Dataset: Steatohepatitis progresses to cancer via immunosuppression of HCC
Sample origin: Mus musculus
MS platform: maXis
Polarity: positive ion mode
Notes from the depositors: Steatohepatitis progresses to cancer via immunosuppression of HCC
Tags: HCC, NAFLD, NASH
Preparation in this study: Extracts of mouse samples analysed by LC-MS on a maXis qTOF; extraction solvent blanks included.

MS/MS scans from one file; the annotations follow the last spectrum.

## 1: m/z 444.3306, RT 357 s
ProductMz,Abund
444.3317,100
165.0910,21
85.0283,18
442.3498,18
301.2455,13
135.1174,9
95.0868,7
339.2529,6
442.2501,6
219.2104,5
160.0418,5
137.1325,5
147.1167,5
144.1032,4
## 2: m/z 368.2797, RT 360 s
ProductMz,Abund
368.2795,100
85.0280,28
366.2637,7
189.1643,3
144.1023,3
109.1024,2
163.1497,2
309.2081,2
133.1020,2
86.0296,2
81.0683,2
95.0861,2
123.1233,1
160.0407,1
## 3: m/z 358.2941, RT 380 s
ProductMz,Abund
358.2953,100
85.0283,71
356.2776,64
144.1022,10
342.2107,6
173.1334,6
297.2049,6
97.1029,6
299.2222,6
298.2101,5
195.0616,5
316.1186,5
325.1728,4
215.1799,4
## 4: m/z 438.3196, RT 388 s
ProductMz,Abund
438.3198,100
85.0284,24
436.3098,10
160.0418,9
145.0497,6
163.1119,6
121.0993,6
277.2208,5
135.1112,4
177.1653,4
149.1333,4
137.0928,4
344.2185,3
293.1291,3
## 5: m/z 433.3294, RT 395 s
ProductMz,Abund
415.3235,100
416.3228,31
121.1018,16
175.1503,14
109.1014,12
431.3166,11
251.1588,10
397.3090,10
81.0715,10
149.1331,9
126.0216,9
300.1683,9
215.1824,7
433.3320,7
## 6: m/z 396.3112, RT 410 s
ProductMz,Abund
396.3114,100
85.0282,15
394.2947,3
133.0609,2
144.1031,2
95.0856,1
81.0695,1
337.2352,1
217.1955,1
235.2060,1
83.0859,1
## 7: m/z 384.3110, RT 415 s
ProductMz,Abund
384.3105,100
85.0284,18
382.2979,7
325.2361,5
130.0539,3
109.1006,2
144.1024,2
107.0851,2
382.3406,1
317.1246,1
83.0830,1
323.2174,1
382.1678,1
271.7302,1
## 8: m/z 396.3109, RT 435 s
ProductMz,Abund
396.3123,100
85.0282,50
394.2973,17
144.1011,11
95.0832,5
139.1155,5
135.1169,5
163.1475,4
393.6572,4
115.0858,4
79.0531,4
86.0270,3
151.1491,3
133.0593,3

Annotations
1 (444.3306): Level 3: CAR 17:1;O2 | C24H45NO6 | [M+H]+. The places of the oxygens and of any double bond are not determined.
Annotated peaks: 444.3317: C24H46NO6+ (precursor); 339.2529: C20H35O4+ (C4H11NO2 lost); 219.2104: C16H27+; 165.0910: C10H13O2+; 147.1167: C11H15+; 137.1325: C10H17+; 135.1174: C10H15+; 85.0283: C4H5O2+
2 (368.2797): [M+H]+ of CAR 14:2, C21H37NO4 (rule-based lipid annotation).
Annotated peaks: 368.2795: C21H38NO4+ (precursor); 309.2081: C18H29O4+ (C3H9N lost); 189.1643: C14H21+ (C7H17NO4 lost); 144.1023: C7H14NO2+; 133.1020: C10H13+; 109.1024: C8H13+; 95.0861: C7H11+; 85.0280: C4H5O2+
3 (358.2941): Fragments are those of a acylcarnitine. Mass fits CAR 13:0, C20H39NO4, as [M+H]+.
Annotated peaks: 358.2953: C20H40NO4+ (precursor); 299.2222: C17H31O4+ (C3H9N lost); 173.1334: C13H17+ (C7H23NO4 lost); 144.1022: C7H14NO2+; 85.0283: C4H5O2+
4 (438.3196): Level 3: CAR 18:3;O | C25H43NO5 | [M+H]+. The places of the oxygens and of any double bond are not determined.
Annotated peaks: 438.3198: C25H44NO5+ (precursor); 163.1119: C11H15O+; 149.1333: C11H17+; 145.0497: C6H9O4+; 85.0284: C4H5O2+
5 (433.3294): Ion formula C27H45O4+; adduct and structure open. Likely class: Steroids and steroid derivatives.
Annotated peaks: 433.3320: C27H45O4+ (precursor); 415.3235: C27H43O3+ (H2O lost); 397.3090: C27H41O2+ (2 H2O lost); 149.1331: C11H17+; 121.1018: C9H13+; 109.1014: C8H13+
6 (396.3112): Lipid: CAR 16:2 (C23H41NO4, [M+H]+).
Annotated peaks: 396.3114: C23H42NO4+ (precursor); 217.1955: C16H25+ (C7H17NO4 lost); 144.1031: C7H14NO2+; 95.0856: C7H11+; 85.0282: C4H5O2+; 81.0695: C6H9+
7 (384.3110): acylcarnitine; CAR 15:1; C22H41NO4; [M+H]+.
Annotated peaks: 384.3105: C22H42NO4+ (precursor); 325.2361: C19H33O4+ (C3H9N lost); 144.1024: C7H14NO2+; 109.1006: C8H13+; 107.0851: C8H11+; 85.0284: C4H5O2+
8 (396.3109): Ion formula C23H42NO4+; adduct and structure open. Likely class: Fatty Acyls. (p = 0.96).
Annotated peaks: 396.3123: C23H42NO4+ (precursor); 163.1475: C12H19+; 151.1491: C11H19+; 144.1011: C7H14NO2+; 135.1169: C10H15+; 85.0282: C4H5O2+
